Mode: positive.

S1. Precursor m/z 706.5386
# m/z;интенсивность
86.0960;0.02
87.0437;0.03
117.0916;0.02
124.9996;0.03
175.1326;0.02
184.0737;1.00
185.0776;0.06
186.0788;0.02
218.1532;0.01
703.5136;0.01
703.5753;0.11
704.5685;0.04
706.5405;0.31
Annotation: [M+H]+ of PC 30:0, C38H76NO8P (rule-based lipid annotation). Sum composition; the individual chains are not resolved. tR 710 s.
Peak assignments: m/z 706.5405 precursor; m/z 184.0737 C5H15NO4P+

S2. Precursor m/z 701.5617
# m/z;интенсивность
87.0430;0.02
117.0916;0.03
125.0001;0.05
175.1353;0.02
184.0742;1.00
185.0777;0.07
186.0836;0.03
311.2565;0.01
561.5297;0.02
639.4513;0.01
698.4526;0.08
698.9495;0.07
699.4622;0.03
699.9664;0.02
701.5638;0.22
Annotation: [M+H]+ of SM 34:2;O2, C39H77N2O6P (rule-based lipid annotation). Sum composition; the individual chains are not resolved. tR 710 s.
Peak assignments: m/z 701.5638 precursor; m/z 184.0742 C5H15NO4P+; m/z 125.0001 C2H6O4P+

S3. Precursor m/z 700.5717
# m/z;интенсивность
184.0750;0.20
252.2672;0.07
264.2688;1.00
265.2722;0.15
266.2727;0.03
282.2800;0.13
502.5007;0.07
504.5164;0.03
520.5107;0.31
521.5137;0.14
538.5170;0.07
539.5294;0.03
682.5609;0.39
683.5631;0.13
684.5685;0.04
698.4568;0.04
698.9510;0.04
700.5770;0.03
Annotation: [M+H]+ of HexCer 18:1;O2/16:0, C40H77NO8 (rule-based lipid annotation). tR 741 s.
Peak assignments: m/z 700.5770 precursor; m/z 682.5609 C40H76NO7+ (loss of H2O); m/z 538.5170 C34H68NO3+; m/z 520.5107 C34H66NO2+; m/z 282.2800 C18H36NO+; m/z 264.2688 C18H34N+; m/z 252.2672 C17H34N+

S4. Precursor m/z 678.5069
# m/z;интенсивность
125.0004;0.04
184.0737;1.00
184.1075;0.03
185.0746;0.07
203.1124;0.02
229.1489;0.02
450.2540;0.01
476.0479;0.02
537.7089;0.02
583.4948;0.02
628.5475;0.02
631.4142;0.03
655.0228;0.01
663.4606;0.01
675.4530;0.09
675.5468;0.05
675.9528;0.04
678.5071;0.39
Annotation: [M+H]+ of PC 28:0, C36H72NO8P (rule-based lipid annotation). Only the total of carbons and double bonds is known. tR 753 s.
Peak assignments: m/z 678.5071 precursor; m/z 184.0737 C5H15NO4P+

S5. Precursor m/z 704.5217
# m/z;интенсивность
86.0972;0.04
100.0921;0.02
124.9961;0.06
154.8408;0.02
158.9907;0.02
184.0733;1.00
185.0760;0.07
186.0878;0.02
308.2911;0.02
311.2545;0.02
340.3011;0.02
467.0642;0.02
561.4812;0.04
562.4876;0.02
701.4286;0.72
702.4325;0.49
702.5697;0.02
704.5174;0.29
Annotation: PC 30:1, C38H74NO8P, [M+H]+; phosphatidylcholine by its class-specific fragments. tR 768 s.
Peak assignments: m/z 704.5174 precursor; m/z 184.0733 C5H15NO4P+

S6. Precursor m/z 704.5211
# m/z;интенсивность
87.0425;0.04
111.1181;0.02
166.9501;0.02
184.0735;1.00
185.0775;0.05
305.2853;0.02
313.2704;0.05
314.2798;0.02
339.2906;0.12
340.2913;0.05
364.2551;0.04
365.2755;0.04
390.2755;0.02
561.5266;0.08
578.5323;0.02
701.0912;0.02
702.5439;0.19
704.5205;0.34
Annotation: [M+H]+ of PC 30:1, C38H74NO8P (rule-based lipid annotation). Only the total of carbons and double bonds is known. tR 791 s.
Peak assignments: m/z 704.5205 precursor; m/z 561.5266 C37H69O3+; m/z 339.2906 C21H39O3+; m/z 184.0735 C5H15NO4P+

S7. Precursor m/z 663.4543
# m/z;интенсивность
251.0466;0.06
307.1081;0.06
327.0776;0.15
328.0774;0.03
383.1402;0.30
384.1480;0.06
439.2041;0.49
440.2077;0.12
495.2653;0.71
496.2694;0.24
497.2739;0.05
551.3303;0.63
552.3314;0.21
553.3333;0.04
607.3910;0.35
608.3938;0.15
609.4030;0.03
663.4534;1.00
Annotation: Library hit: Tris(2,4-di-tert-butylphenyl)phosphate; C42H63O4P; [M+H]+; CC(C)(C)c1ccc(OP(=O)(Oc2ccc(C(C)(C)C)cc2C(C)(C)C)Oc2ccc(C(C)(C)C)cc2C(C)(C)C)c(C(C)(C)C)c1. tR 858 s.
Peak assignments: m/z 663.4534 precursor; m/z 607.3910 C38H56O4P+ (loss of C4H8); m/z 551.3303 C34H48O4P+; m/z 495.2653 C30H40O4P+; m/z 439.2041 C26H32O4P+; m/z 383.1402 C22H24O4P+; m/z 327.0776 C18H16O4P+

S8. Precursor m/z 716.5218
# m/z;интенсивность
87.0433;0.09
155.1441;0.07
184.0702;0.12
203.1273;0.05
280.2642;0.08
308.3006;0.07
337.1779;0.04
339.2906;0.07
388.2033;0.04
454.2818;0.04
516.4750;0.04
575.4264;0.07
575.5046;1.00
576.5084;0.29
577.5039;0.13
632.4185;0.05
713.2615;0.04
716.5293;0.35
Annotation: The ion is C39H75NO8P+. tR 867 s.
Peak assignments: m/z 716.5293 precursor; m/z 575.5046 C37H67O4+; m/z 388.2033 C22H31NO3P+; m/z 339.2906 C21H39O3+; m/z 280.2642 C18H34NO+; m/z 203.1273 C10H19O4+; m/z 87.0433 C4H7O2+

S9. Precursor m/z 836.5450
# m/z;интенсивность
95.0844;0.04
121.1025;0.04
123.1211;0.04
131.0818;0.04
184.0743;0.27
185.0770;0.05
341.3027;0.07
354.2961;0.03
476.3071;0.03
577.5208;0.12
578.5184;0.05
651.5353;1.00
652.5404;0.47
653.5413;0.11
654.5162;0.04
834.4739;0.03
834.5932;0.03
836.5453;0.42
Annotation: phosphatidylserine; PS 40:6; C46H78NO10P; [M+H]+. Sum composition; the individual chains are not resolved. tR 881 s.
Peak assignments: m/z 836.5453 precursor; m/z 577.5208 C37H69O4+

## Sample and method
Organism: Mus musculus
MS platform: maXis
Treatment: poly I:C, Streptococcus
Material: fetal intestine
Study: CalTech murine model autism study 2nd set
